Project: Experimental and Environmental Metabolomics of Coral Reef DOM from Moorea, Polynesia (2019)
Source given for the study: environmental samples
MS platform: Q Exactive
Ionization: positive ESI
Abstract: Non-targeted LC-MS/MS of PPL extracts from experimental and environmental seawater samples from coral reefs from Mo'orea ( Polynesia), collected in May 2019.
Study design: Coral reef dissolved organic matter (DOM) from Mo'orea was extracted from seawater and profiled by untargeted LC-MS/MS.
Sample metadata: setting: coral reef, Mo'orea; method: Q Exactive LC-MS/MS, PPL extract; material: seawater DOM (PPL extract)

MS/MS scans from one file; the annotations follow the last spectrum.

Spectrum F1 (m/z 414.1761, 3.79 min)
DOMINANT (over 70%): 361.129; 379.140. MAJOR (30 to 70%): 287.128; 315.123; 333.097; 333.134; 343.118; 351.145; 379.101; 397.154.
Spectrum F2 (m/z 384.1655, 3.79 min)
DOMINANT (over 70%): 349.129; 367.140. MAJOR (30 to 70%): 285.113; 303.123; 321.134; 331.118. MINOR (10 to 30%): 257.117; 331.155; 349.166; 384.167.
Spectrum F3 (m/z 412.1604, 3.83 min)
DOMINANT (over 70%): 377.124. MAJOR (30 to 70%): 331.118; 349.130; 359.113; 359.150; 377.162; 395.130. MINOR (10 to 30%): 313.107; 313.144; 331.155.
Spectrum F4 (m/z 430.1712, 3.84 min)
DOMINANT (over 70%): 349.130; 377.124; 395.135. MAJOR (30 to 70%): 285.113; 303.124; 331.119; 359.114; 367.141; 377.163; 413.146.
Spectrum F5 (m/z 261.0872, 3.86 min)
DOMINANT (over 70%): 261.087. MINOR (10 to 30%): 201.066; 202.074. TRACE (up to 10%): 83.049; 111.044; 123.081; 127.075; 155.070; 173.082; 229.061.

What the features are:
F1 (414.1761): C19H28NO9+; most likely C19H24O9 as [M+NH4]+. No structure assigned.
Assigned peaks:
  379.140 C19H23O8+ loss of H2O + NH3
  361.129 C19H21O7+ loss of 2 H2O + NH3
  343.118 C19H19O6+ loss of H9NO3
  333.134 C18H21O6+ loss of CH7NO3
  333.097 C17H17O7+ loss of C2H11NO2
  315.123 C18H19O5+ loss of CH9NO4
  287.128 C17H19O4+
F2 (384.1655): C18H26NO8+; most likely C18H22O8 as [M+NH4]+. No structure assigned.
Assigned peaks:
  384.167 C18H26NO8+ precursor
  349.129 C18H21O7+ loss of H2O + NH3
  331.118 C18H19O6+ loss of 2 H2O + NH3
  321.134 C17H21O6+ loss of CH5NO2
  303.123 C17H19O5+ loss of CH7NO3
  285.113 C17H17O4+ loss of CH9NO4
  257.117 C16H17O3+
F3 (412.1604): C19H26NO9+; most likely C19H22O9 as [M+NH4]+. No structure assigned.
Assigned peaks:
  377.124 C19H21O8+ loss of H2O + NH3
  359.113 C19H19O7+ loss of 2 H2O + NH3
  331.118 C18H19O6+ loss of CH7NO3
  313.107 C18H17O5+ loss of CH9NO4
F4 (430.1712): C19H28NO10+; most likely C19H24O10 as [M+NH4]+. No structure assigned.
Assigned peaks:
  413.146 C19H25O10+ loss of NH3
  395.135 C19H23O9+ loss of H2O + NH3
  377.124 C19H21O8+ loss of 2 H2O + NH3
  359.114 C19H19O7+ loss of H9NO3
  303.124 C17H19O5+
  285.113 C17H17O4+
F5 (261.0872): Best formula C13H12N2O4 as [M+H]+; not identified further.
Assigned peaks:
  261.087 C13H13N2O4+ precursor
  229.061 C12H9N2O3+ loss of CH4O
  202.074 C11H10N2O2+•
  201.066 C11H9N2O2+ loss of C2H4O2
  111.044 C6H7O2+
  83.049 C5H7O+
